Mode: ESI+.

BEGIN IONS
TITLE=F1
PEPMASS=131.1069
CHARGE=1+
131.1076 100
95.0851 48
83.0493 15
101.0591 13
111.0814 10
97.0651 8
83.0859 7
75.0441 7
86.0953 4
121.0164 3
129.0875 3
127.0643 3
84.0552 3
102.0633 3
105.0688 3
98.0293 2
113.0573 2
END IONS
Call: C7H15O2+; most likely C7H14O2 as [M+H]+. No structure assigned. Elutes at 194 s.
Structure candidates for C7H14O2 [M+H]+, most likely first: CCC(C)CCC(=O)O 0.05; 5-methylhexanoic acid, CC(C)CCCC(=O)O 0.04; Heptanoate, CCCCCCC(=O)O 0.04; not listed 0.87
Peak formulas, by exact mass: 75.0441: C3H7O2+ (loss of C4H8); 83.0493: C5H7O+ (loss of C2H8O); 83.0859: C6H11+ (loss of CH4O2); 95.0851: C7H11+ (loss of 2 H2O); 97.0651: C6H9O+ (loss of CH6O); 101.0591: C5H9O2+ (loss of C2H6); 131.1076: precursor

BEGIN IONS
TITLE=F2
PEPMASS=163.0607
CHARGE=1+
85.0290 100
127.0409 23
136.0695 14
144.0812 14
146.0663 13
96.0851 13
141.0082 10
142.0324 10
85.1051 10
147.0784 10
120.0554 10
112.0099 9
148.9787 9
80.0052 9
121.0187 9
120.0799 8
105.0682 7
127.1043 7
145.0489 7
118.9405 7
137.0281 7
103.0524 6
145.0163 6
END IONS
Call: The ion is C6H11O5+. Elutes at 121 s.
Peak formulas, by exact mass: 85.0290: C4H5O2+ (loss of C2H6O3); 145.0489: C6H9O4+ (loss of H2O)

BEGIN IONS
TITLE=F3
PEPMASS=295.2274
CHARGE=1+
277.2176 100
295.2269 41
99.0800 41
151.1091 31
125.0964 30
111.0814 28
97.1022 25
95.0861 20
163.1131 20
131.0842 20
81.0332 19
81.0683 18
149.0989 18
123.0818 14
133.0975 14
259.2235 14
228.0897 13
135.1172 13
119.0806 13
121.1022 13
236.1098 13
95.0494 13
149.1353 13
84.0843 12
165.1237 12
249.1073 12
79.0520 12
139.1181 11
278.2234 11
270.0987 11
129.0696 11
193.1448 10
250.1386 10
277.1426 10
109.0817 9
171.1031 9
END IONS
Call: The ion is C18H31O3+. Elutes at 195 s.
Peak formulas, by exact mass: 81.0332: C5H5O+; 95.0494: C6H7O+; 95.0861: C7H11+; 97.1022: C7H13+; 99.0800: C6H11O+; 111.0814: C7H11O+; 121.1022: C9H13+; 125.0964: C8H13O+; 129.0696: C10H9+; 135.1172: C10H15+; 163.1131: C11H15O+; 277.2176: C18H29O2+ (loss of H2O); 295.2269: precursor

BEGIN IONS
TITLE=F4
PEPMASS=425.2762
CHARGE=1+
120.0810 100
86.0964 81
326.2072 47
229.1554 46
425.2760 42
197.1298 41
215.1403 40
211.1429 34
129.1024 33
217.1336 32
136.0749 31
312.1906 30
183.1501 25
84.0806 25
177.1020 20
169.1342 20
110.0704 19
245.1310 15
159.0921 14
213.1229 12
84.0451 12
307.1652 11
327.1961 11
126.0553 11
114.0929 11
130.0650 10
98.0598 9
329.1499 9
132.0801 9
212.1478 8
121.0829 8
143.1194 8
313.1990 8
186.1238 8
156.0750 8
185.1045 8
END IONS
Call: C21H37N4O5+; most likely C21H36N4O5 as [M+H]+. No structure assigned. Elutes at 153 s.
Peak formulas, by exact mass: 84.0451: C4H6NO+; 84.0806: C5H10N+; 86.0964: C5H12N+; 98.0598: C5H8NO+; 110.0704: C5H8N3+; 120.0810: C8H10N+; 126.0553: C6H8NO2+; 129.1024: C6H13N2O+; 130.0650: C9H8N+; 132.0801: C9H10N+; 136.0749: C6H8N4+•; 159.0921: C10H11N2+; 169.1342: C9H17N2O+; 177.1020: C10H13N2O+; 183.1501: C10H19N2O+; 185.1045: C7H13N4O2+; 186.1238: C8H16N3O2+; 197.1298: C10H17N2O2+; 213.1229: C10H17N2O3+; 215.1403: C10H19N2O3+; 217.1336: C13H17N2O+; 229.1554: C11H21N2O3+; 307.1652: C16H23N2O4+; 312.1906: C15H26N3O4+; 326.2072: C16H28N3O4+ (loss of C5H9NO); 327.1961: C19H25N3O2+•; 425.2760: precursor

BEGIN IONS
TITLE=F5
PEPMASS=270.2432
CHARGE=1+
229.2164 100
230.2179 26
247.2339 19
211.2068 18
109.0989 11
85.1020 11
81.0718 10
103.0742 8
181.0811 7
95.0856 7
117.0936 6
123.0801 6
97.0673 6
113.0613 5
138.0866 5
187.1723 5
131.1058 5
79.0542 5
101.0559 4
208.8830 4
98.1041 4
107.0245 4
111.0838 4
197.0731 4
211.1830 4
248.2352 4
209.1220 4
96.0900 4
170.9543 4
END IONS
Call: The ion is C16H32NO2+. Elutes at 372 s.
Peak formulas, by exact mass: 79.0542: C6H7+; 85.1020: C6H13+; 95.0856: C7H11+; 123.0801: C8H11O+; 211.2068: C14H27O+ (loss of C2H5NO); 229.2164: C14H29O2+ (loss of C2H3N)

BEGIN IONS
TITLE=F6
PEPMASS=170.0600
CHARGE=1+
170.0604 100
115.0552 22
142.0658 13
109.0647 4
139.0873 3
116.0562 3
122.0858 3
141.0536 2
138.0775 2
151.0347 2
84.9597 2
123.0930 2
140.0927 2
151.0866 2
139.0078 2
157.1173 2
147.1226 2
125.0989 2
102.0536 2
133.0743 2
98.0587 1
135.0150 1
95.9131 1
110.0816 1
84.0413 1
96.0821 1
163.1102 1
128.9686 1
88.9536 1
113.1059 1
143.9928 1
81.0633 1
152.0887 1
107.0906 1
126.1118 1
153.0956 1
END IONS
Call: C11H8NO+; most likely C11H7NO as [M+H]+. No structure assigned. Elutes at 78 s.
Peak formulas, by exact mass: 115.0552: C9H7+ (loss of C2HNO); 142.0658: C10H8N+ (loss of CO); 170.0604: precursor

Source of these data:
Source: Eggerthella lenta
Instrument: maXis
Preparation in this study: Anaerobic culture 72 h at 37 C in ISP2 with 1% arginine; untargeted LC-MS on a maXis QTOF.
Run details: medium: ISP2 with 1% arginine; strain: W1BHI6; method: maXis; setting: anaerobic, 37 C; time: 72 h
Data set: UCSF E lenta cultures of 30 isolates
Keywords: culture
